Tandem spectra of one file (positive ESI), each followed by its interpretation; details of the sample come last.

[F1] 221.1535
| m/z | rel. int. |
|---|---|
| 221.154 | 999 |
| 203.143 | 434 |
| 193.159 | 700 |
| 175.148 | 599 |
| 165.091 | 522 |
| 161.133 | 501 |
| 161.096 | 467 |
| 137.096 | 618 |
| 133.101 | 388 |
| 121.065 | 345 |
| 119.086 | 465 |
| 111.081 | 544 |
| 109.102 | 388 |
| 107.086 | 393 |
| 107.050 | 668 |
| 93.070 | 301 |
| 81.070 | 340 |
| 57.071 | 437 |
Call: The ion is C14H21O2+. Eluted at 11.2 min.
Peak assignments: 221.154 = C14H21O2+ (precursor); 203.143 = C14H19O+; 193.159 = C13H21O+; 175.148 = C13H19+; 165.091 = C10H13O2+; 161.133 = C12H17+; 161.096 = C11H13O+; 137.096 = C9H13O+; 133.101 = C10H13+; 121.065 = C8H9O+; 119.086 = C9H11+; 111.081 = C7H11O+; 109.102 = C8H13+; 107.086 = C8H11+; 107.050 = C7H7O+; 93.070 = C7H9+; 81.070 = C6H9+; 57.071 = C4H9+

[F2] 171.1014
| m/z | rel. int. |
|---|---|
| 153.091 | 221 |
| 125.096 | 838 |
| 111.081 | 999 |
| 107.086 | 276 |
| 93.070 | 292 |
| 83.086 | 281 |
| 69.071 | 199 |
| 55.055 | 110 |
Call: The ion is C9H15O3+. Eluted at 11.1 min.
Peak assignments: 153.091 = C9H13O2+; 125.096 = C8H13O+; 111.081 = C7H11O+; 107.086 = C8H11+; 93.070 = C7H9+; 83.086 = C6H11+; 69.071 = C5H9+; 55.055 = C4H7+

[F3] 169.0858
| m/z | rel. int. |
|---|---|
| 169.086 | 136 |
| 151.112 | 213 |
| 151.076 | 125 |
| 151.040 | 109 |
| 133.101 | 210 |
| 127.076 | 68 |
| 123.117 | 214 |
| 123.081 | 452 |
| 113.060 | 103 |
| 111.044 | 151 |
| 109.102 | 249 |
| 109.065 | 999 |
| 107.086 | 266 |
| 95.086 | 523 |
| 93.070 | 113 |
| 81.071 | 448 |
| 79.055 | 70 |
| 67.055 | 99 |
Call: The ion is C9H13O3+. Eluted at 11.1 min.
Peak assignments: 169.086 = C9H13O3+ (precursor); 151.076 = C9H11O2+; 127.076 = C7H11O2+; 123.081 = C8H11O+; 113.060 = C6H9O2+; 111.044 = C6H7O2+; 109.065 = C7H9O+; 107.086 = C8H11+; 95.086 = C7H11+; 93.070 = C7H9+; 81.071 = C6H9+; 79.055 = C6H7+; 67.055 = C5H7+

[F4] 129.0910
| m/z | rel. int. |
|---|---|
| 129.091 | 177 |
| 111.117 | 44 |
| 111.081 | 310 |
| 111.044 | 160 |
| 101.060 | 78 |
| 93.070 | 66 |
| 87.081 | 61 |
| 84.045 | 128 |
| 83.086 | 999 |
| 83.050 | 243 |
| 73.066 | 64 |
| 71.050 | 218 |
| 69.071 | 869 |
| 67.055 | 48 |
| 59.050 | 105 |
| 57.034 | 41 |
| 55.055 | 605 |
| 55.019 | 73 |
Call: Ion C7H13O2+, likely [M+H]+ of C7H12O2; structure open. Eluted at 11.2 min.
Peak assignments: 129.091 = C7H13O2+ (precursor); 111.081 = C7H11O+; 101.060 = C5H9O2+; 93.070 = C7H9+; 87.081 = C5H11O+; 83.086 = C6H11+; 83.050 = C5H7O+; 73.066 = C4H9O+; 71.050 = C4H7O+; 69.071 = C5H9+; 67.055 = C5H7+; 59.050 = C3H7O+; 57.034 = C3H5O+; 55.055 = C4H7+; 55.019 = C3H3O+

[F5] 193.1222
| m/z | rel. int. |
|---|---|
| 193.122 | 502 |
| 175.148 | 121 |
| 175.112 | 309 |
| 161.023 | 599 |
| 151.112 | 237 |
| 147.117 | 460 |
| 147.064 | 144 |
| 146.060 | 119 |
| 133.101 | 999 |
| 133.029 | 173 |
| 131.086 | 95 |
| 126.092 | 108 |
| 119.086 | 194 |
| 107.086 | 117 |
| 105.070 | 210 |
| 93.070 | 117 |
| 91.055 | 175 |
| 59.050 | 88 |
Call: The ion is C12H17O2+. Eluted at 11.0 min.
Peak assignments: 193.122 = C12H17O2+ (precursor); 175.112 = C12H15O+; 151.112 = C10H15O+; 147.117 = C11H15+; 133.101 = C10H13+; 131.086 = C10H11+; 119.086 = C9H11+; 107.086 = C8H11+; 105.070 = C8H9+; 93.070 = C7H9+; 91.055 = C7H7+; 59.050 = C3H7O+
Candidates, with the chance of each: Jasmonic acid, CCC=CCC1C(=O)CCC1CC(=O)O as [M+H-H2O]+, p=0.49; C=C(C)C1C=CC2(C)OC(=O)CC2C1 as [M+H]+, p=0.03; none of these, p=0.48

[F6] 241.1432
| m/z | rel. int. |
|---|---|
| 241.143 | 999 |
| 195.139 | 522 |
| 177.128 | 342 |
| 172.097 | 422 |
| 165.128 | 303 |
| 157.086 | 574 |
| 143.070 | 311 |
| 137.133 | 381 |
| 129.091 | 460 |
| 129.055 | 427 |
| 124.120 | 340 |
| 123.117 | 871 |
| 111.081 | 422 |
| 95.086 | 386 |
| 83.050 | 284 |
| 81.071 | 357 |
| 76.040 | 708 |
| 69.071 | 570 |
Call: Ion C13H21O4+, likely [M+H]+ of C13H20O4; structure open. Eluted at 11.0 min.
Peak assignments: 241.143 = C13H21O4+ (precursor); 195.139 = C12H19O2+; 177.128 = C12H17O+; 165.128 = C11H17O+; 157.086 = C8H13O3+; 143.070 = C7H11O3+; 137.133 = C10H17+; 129.091 = C7H13O2+; 129.055 = C6H9O3+; 123.117 = C9H15+; 111.081 = C7H11O+; 95.086 = C7H11+; 83.050 = C5H7O+; 81.071 = C6H9+; 69.071 = C5H9+

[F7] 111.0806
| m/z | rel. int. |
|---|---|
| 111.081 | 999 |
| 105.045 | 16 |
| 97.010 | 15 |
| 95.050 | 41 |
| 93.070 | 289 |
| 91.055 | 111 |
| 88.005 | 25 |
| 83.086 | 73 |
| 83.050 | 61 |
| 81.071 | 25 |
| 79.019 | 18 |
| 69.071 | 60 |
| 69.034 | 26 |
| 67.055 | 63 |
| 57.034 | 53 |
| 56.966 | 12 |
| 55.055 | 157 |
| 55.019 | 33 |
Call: The ion is C7H11O+. May be an in-source fragment of F2. Eluted at 11.1 min.
Peak assignments: 111.081 = C7H11O+ (precursor); 95.050 = C6H7O+; 93.070 = C7H9+; 83.086 = C6H11+; 83.050 = C5H7O+; 81.071 = C6H9+; 69.071 = C5H9+; 69.034 = C4H5O+; 67.055 = C5H7+; 57.034 = C3H5O+; 55.055 = C4H7+; 55.019 = C3H3O+

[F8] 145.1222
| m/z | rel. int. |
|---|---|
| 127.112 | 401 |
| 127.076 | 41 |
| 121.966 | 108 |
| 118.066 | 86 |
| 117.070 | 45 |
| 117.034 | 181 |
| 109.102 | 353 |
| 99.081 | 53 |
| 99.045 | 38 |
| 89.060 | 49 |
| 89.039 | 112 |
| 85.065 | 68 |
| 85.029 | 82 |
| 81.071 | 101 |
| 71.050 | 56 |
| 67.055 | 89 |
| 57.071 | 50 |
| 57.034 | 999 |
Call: Ion C8H17O2+, likely [M+H]+ of C8H16O2; structure open. Eluted at 11.0 min.
Peak assignments: 127.112 = C8H15O+; 109.102 = C8H13+; 99.081 = C6H11O+; 85.065 = C5H9O+; 81.071 = C6H9+; 71.050 = C4H7O+; 67.055 = C5H7+; 57.071 = C4H9+; 57.034 = C3H5O+
Candidates for C8H16O2 [M+H]+, with the chance of each: 6-hydroxy-6-methylheptan-3-one, CCC(=O)CCC(C)(C)O, p=0.11; none of these, p=0.89

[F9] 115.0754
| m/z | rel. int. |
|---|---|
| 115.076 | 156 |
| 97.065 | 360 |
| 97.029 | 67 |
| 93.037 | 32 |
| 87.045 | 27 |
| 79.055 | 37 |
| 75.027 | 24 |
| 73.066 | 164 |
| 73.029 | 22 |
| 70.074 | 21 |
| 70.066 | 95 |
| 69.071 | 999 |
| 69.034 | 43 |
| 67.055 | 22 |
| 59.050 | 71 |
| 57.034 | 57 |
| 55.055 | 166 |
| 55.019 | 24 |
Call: Level 3: related to the [M+H]+ ion of Mevalolactone, CC1(O)CCOC(=O)C1, with -O (-15.9949 Da). That gives C6H10O2 ([M+H]+). Most simply one oxygen fewer (a deoxy form), position undetermined. The formula is firmer than the structure. Eluted at 11.0 min.
Peak assignments: 115.076 = C6H11O2+ (precursor); 97.065 = C6H9O+; 87.045 = C4H7O2+; 79.055 = C6H7+; 73.066 = C4H9O+; 69.071 = C5H9+; 69.034 = C4H5O+; 67.055 = C5H7+; 59.050 = C3H7O+; 55.055 = C4H7+

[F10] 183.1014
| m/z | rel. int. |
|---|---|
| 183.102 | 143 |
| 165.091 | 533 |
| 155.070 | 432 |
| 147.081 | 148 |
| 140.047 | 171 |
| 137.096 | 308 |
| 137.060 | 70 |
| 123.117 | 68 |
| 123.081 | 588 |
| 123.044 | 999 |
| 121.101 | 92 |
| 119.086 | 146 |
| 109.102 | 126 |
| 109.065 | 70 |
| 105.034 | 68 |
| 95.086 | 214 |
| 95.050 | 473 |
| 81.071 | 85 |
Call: Ion C10H15O3+, likely [M+H]+ of C10H14O3; structure open. Eluted at 10.9 min.
Peak assignments: 183.102 = C10H15O3+ (precursor); 165.091 = C10H13O2+; 155.070 = C8H11O3+; 147.081 = C10H11O+; 140.047 = C7H8O3+•; 137.096 = C9H13O+; 137.060 = C8H9O2+; 123.081 = C8H11O+; 123.044 = C7H7O2+; 121.101 = C9H13+; 119.086 = C9H11+; 109.102 = C8H13+; 109.065 = C7H9O+; 105.034 = C7H5O+; 95.086 = C7H11+; 95.050 = C6H7O+; 81.071 = C6H9+
Candidates for C10H14O3 [M+H]+, with the chance of each: Ramulosin, CC1CC2CCCC(O)=C2C(=O)O1, p=0.08; Xylariolide F, Cc1oc(=O)ccc1CCC(C)O, p=0.05; none of these, p=0.87

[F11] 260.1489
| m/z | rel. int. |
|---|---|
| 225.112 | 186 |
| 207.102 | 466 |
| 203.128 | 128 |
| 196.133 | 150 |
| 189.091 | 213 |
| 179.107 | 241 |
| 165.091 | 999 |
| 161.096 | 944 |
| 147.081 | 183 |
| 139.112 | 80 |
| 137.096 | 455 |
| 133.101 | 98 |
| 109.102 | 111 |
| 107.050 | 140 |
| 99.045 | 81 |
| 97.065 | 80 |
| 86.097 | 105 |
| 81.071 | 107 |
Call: Ion C12H22NO5+, likely [M+NH4]+ of C12H18O5; structure open. Eluted at 10.9 min.
Peak assignments: 225.112 = C12H17O4+; 207.102 = C12H15O3+; 203.128 = C10H19O4+; 196.133 = C11H18NO2+; 189.091 = C12H13O2+; 179.107 = C11H15O2+; 165.091 = C10H13O2+; 161.096 = C11H13O+; 147.081 = C10H11O+; 139.112 = C9H15O+; 137.096 = C9H13O+; 133.101 = C10H13+; 109.102 = C8H13+; 107.050 = C7H7O+; 99.045 = C5H7O2+; 97.065 = C6H9O+; 81.071 = C6H9+

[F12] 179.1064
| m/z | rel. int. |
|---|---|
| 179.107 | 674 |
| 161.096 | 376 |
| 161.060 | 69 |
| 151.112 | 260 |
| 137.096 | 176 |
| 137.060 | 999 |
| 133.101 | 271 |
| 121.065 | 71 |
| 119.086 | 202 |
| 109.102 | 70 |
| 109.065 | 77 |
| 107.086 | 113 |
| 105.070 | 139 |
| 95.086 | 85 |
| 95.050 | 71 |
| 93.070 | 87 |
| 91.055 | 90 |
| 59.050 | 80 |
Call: The ion is C11H15O2+. Eluted at 10.8 min.
Peak assignments: 179.107 = C11H15O2+ (precursor); 161.096 = C11H13O+; 151.112 = C10H15O+; 137.096 = C9H13O+; 137.060 = C8H9O2+; 133.101 = C10H13+; 121.065 = C8H9O+; 119.086 = C9H11+; 109.102 = C8H13+; 109.065 = C7H9O+; 107.086 = C8H11+; 105.070 = C8H9+; 95.086 = C7H11+; 95.050 = C6H7O+; 93.070 = C7H9+; 91.055 = C7H7+; 59.050 = C3H7O+

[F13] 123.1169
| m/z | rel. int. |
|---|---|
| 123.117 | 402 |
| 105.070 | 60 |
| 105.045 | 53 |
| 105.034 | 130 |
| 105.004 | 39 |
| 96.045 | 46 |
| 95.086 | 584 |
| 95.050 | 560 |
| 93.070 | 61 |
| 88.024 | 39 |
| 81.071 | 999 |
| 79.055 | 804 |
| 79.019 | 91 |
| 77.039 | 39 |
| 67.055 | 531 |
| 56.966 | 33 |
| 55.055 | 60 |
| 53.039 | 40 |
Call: The ion is C9H15+. Possibly formed in the source. Eluted at 11.2 min.
Peak assignments: 123.117 = C9H15+ (precursor); 95.086 = C7H11+; 93.070 = C7H9+; 81.071 = C6H9+; 79.055 = C6H7+; 67.055 = C5H7+; 55.055 = C4H7+; 53.039 = C4H5+

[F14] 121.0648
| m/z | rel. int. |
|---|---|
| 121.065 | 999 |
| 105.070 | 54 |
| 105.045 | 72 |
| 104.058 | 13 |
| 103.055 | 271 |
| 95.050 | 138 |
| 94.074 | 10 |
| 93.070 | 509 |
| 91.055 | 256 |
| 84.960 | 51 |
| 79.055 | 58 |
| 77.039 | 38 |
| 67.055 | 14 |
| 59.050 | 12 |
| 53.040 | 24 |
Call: The ion is C8H9O+. Eluted at 10.8 min.
Peak assignments: 121.065 = C8H9O+ (precursor); 103.055 = C8H7+; 95.050 = C6H7O+; 93.070 = C7H9+; 91.055 = C7H7+; 79.055 = C6H7+; 77.039 = C6H5+; 53.040 = C4H5+

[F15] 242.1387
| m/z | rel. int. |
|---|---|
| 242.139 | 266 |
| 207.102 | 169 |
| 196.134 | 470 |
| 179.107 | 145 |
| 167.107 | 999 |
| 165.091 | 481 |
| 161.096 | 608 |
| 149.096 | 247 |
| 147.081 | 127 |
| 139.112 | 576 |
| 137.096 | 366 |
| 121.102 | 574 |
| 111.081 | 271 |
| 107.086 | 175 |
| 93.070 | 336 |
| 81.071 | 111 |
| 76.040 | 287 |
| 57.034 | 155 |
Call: The ion is C12H20NO4+. Likely class: Carboxylic acids and derivatives. Eluted at 10.9 min.
Peak assignments: 242.139 = C12H20NO4+ (precursor); 207.102 = C12H15O3+; 196.134 = C11H18NO2+; 179.107 = C11H15O2+; 167.107 = C10H15O2+; 165.091 = C10H13O2+; 161.096 = C11H13O+; 149.096 = C10H13O+; 147.081 = C10H11O+; 139.112 = C9H15O+; 137.096 = C9H13O+; 121.102 = C9H13+; 111.081 = C7H11O+; 107.086 = C8H11+; 93.070 = C7H9+; 81.071 = C6H9+; 76.040 = C2H6NO2+; 57.034 = C3H5O+

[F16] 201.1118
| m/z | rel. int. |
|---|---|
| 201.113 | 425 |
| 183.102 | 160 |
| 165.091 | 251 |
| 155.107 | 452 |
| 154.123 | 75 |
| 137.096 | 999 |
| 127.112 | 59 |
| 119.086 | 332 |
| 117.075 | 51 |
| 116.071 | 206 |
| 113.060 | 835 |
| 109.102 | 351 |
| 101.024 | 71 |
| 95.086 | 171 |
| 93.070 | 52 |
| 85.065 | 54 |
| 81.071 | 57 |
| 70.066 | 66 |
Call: The ion is C10H17O4+. Eluted at 11.1 min.
Peak assignments: 201.113 = C10H17O4+ (precursor); 183.102 = C10H15O3+; 165.091 = C10H13O2+; 155.107 = C9H15O2+; 137.096 = C9H13O+; 127.112 = C8H15O+; 119.086 = C9H11+; 113.060 = C6H9O2+; 109.102 = C8H13+; 101.024 = C4H5O3+; 95.086 = C7H11+; 93.070 = C7H9+; 85.065 = C5H9O+; 81.071 = C6H9+

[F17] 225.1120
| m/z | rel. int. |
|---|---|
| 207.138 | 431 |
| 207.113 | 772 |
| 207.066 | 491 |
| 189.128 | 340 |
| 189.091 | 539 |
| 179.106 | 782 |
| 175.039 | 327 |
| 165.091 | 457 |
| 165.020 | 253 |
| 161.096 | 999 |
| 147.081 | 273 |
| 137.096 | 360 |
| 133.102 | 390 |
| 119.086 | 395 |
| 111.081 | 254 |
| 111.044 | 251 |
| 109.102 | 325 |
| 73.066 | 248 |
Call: Ion C12H17O4+, likely [M+H]+ of C12H16O4; structure open. Eluted at 10.8 min.
Peak assignments: 189.091 = C12H13O2+; 165.091 = C10H13O2+; 161.096 = C11H13O+; 147.081 = C10H11O+; 137.096 = C9H13O+; 133.102 = C10H13+; 119.086 = C9H11+; 111.081 = C7H11O+; 111.044 = C6H7O2+; 109.102 = C8H13+; 73.066 = C4H9O+

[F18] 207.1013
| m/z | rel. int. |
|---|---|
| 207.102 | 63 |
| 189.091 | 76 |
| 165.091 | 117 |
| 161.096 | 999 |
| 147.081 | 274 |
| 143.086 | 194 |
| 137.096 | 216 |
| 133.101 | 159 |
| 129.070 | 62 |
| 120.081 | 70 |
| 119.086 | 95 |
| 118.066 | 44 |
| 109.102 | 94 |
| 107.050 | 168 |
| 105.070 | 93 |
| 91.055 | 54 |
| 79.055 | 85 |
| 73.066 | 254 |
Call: The ion is C12H15O3+. May be an in-source fragment of F15. Eluted at 10.9 min.
Peak assignments: 207.102 = C12H15O3+ (precursor); 189.091 = C12H13O2+; 165.091 = C10H13O2+; 161.096 = C11H13O+; 147.081 = C10H11O+; 143.086 = C11H11+; 137.096 = C9H13O+; 133.101 = C10H13+; 129.070 = C10H9+; 119.086 = C9H11+; 109.102 = C8H13+; 107.050 = C7H7O+; 105.070 = C8H9+; 91.055 = C7H7+; 79.055 = C6H7+; 73.066 = C4H9O+

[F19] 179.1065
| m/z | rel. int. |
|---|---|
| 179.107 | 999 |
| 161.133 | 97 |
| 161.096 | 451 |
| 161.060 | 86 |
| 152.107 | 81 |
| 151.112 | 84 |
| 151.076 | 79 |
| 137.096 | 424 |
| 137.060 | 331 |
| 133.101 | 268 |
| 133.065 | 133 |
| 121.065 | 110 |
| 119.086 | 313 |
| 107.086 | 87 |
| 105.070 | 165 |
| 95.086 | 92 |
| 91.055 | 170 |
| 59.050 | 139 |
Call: The ion is C11H15O2+. Eluted at 11.2 min.
Peak assignments: 179.107 = C11H15O2+ (precursor); 161.096 = C11H13O+; 151.112 = C10H15O+; 151.076 = C9H11O2+; 137.096 = C9H13O+; 137.060 = C8H9O2+; 133.101 = C10H13+; 133.065 = C9H9O+; 121.065 = C8H9O+; 119.086 = C9H11+; 107.086 = C8H11+; 105.070 = C8H9+; 95.086 = C7H11+; 91.055 = C7H7+; 59.050 = C3H7O+

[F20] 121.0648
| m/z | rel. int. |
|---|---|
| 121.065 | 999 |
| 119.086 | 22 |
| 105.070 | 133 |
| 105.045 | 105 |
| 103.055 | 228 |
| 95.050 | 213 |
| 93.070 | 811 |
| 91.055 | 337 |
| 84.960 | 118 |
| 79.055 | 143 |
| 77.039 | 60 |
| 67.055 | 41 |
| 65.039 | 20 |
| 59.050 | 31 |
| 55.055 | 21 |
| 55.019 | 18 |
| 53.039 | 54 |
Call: The ion is C8H9O+. Eluted at 11.1 min.
Peak assignments: 121.065 = C8H9O+ (precursor); 103.055 = C8H7+; 95.050 = C6H7O+; 93.070 = C7H9+; 91.055 = C7H7+; 79.055 = C6H7+; 77.039 = C6H5+; 67.055 = C5H7+; 53.039 = C4H5+

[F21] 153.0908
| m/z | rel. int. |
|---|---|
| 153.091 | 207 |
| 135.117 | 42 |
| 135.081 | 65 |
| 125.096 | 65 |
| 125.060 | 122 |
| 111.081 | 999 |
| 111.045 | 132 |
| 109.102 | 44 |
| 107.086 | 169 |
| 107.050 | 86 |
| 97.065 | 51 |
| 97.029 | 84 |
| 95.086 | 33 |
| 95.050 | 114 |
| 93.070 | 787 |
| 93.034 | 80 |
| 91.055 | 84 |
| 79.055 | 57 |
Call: The ion is C9H13O2+. Eluted at 10.9 min.
Peak assignments: 153.091 = C9H13O2+ (precursor); 135.081 = C9H11O+; 125.096 = C8H13O+; 125.060 = C7H9O2+; 111.081 = C7H11O+; 111.045 = C6H7O2+; 109.102 = C8H13+; 107.086 = C8H11+; 107.050 = C7H7O+; 97.065 = C6H9O+; 97.029 = C5H5O2+; 95.050 = C6H7O+; 93.070 = C7H9+; 93.034 = C6H5O+; 91.055 = C7H7+; 79.055 = C6H7+

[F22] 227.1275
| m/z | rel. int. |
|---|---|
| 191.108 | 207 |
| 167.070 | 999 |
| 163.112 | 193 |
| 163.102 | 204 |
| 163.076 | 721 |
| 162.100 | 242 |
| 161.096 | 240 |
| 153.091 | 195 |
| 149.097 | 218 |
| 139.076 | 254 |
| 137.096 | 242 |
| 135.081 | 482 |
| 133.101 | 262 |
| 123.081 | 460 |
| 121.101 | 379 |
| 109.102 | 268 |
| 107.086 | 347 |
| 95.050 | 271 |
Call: Ion C12H19O4+, likely [M+H]+ of C12H18O4; structure open. Eluted at 10.9 min.
Peak assignments: 191.108 = C12H15O2+; 167.070 = C9H11O3+; 163.112 = C11H15O+; 163.076 = C10H11O2+; 161.096 = C11H13O+; 153.091 = C9H13O2+; 149.097 = C10H13O+; 139.076 = C8H11O2+; 137.096 = C9H13O+; 135.081 = C9H11O+; 133.101 = C10H13+; 123.081 = C8H11O+; 121.101 = C9H13+; 109.102 = C8H13+; 107.086 = C8H11+; 95.050 = C6H7O+

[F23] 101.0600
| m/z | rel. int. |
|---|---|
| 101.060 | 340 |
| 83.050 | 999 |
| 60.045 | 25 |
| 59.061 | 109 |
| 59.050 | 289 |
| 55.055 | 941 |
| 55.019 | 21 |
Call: The ion is C5H9O2+. Eluted at 10.9 min.
Peak assignments: 101.060 = C5H9O2+ (precursor); 83.050 = C5H7O+; 59.050 = C3H7O+; 55.055 = C4H7+

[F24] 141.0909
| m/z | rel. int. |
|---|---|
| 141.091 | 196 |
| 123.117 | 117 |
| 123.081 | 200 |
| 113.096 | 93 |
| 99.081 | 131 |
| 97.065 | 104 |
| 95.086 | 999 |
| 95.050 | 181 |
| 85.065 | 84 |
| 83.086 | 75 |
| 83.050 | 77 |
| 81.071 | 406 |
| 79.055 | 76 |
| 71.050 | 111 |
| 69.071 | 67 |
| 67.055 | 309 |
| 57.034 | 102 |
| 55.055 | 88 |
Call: Ion C8H13O2+, likely [M+H]+ of C8H12O2; structure open. Eluted at 11.1 min.
Peak assignments: 141.091 = C8H13O2+ (precursor); 123.081 = C8H11O+; 113.096 = C7H13O+; 99.081 = C6H11O+; 97.065 = C6H9O+; 95.086 = C7H11+; 95.050 = C6H7O+; 85.065 = C5H9O+; 83.086 = C6H11+; 83.050 = C5H7O+; 81.071 = C6H9+; 79.055 = C6H7+; 71.050 = C4H7O+; 69.071 = C5H9+; 67.055 = C5H7+; 57.034 = C3H5O+; 55.055 = C4H7+

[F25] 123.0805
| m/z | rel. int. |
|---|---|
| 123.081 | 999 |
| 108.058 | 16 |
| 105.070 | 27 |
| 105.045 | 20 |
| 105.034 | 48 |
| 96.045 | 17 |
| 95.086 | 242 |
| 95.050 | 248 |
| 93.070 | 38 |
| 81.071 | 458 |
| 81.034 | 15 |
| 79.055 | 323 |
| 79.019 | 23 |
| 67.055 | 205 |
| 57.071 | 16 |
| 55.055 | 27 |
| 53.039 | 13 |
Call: The ion is C8H11O+. Eluted at 11.1 min.
Peak assignments: 123.081 = C8H11O+ (precursor); 105.070 = C8H9+; 95.086 = C7H11+; 95.050 = C6H7O+; 93.070 = C7H9+; 81.071 = C6H9+; 79.055 = C6H7+; 79.019 = C5H3O+; 67.055 = C5H7+; 55.055 = C4H7+

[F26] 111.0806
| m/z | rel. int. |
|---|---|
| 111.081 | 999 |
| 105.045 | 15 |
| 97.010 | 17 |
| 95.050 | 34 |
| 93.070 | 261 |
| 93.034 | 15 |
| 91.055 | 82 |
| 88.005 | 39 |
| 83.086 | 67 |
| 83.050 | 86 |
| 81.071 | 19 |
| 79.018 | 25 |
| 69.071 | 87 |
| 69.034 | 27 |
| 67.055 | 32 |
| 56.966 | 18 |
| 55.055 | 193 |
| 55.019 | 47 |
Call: The ion is C7H11O+. Eluted at 10.8 min.
Peak assignments: 111.081 = C7H11O+ (precursor); 95.050 = C6H7O+; 93.070 = C7H9+; 83.086 = C6H11+; 83.050 = C5H7O+; 81.071 = C6H9+; 69.071 = C5H9+; 69.034 = C4H5O+; 67.055 = C5H7+; 55.055 = C4H7+; 55.019 = C3H3O+

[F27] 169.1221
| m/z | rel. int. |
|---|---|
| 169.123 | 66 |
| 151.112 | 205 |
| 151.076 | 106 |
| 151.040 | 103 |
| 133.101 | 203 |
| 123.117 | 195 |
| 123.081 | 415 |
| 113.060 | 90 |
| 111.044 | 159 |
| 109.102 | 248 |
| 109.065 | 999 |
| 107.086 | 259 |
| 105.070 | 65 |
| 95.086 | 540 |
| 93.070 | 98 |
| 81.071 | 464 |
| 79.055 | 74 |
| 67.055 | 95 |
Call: The ion is C10H17O2+. Possibly formed in the source. Eluted at 11.1 min.
Peak assignments: 169.123 = C10H17O2+ (precursor); 151.112 = C10H15O+; 133.101 = C10H13+; 123.117 = C9H15+; 123.081 = C8H11O+; 113.060 = C6H9O2+; 111.044 = C6H7O2+; 109.102 = C8H13+; 109.065 = C7H9O+; 107.086 = C8H11+; 105.070 = C8H9+; 95.086 = C7H11+; 93.070 = C7H9+; 81.071 = C6H9+; 79.055 = C6H7+; 67.055 = C5H7+

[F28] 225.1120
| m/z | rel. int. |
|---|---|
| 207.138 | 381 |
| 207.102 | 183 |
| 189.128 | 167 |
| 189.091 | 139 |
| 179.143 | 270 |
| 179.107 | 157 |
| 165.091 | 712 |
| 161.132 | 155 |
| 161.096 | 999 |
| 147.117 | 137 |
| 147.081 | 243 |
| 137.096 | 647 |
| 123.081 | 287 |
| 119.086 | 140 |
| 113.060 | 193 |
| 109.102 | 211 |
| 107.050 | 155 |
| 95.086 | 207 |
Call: The ion is C12H17O4+. Eluted at 11.1 min.
Peak assignments: 207.102 = C12H15O3+; 189.091 = C12H13O2+; 179.107 = C11H15O2+; 165.091 = C10H13O2+; 161.096 = C11H13O+; 147.117 = C11H15+; 147.081 = C10H11O+; 137.096 = C9H13O+; 123.081 = C8H11O+; 119.086 = C9H11+; 113.060 = C6H9O2+; 109.102 = C8H13+; 107.050 = C7H7O+; 95.086 = C7H11+

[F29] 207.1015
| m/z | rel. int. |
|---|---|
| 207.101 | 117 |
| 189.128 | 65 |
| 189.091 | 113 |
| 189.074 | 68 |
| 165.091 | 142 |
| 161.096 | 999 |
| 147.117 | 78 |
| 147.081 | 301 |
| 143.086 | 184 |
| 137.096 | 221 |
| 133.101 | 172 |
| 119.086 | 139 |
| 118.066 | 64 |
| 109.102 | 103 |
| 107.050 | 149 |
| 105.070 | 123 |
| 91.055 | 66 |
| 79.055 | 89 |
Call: The ion is C12H15O3+. Eluted at 11.2 min.
Peak assignments: 207.101 = C12H15O3+ (precursor); 189.091 = C12H13O2+; 165.091 = C10H13O2+; 161.096 = C11H13O+; 147.081 = C10H11O+; 143.086 = C11H11+; 137.096 = C9H13O+; 133.101 = C10H13+; 119.086 = C9H11+; 109.102 = C8H13+; 107.050 = C7H7O+; 105.070 = C8H9+; 91.055 = C7H7+; 79.055 = C6H7+

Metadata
Sample origin: Mus musculus
Mass spectrometer: Q-Exactive
Study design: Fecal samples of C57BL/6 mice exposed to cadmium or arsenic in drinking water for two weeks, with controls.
Time: 2 weeks exposure
Material: feces
Strain: C57BL/6
Medium: drinking water
Method: nanoLC Q-Exactive positive DDA
Data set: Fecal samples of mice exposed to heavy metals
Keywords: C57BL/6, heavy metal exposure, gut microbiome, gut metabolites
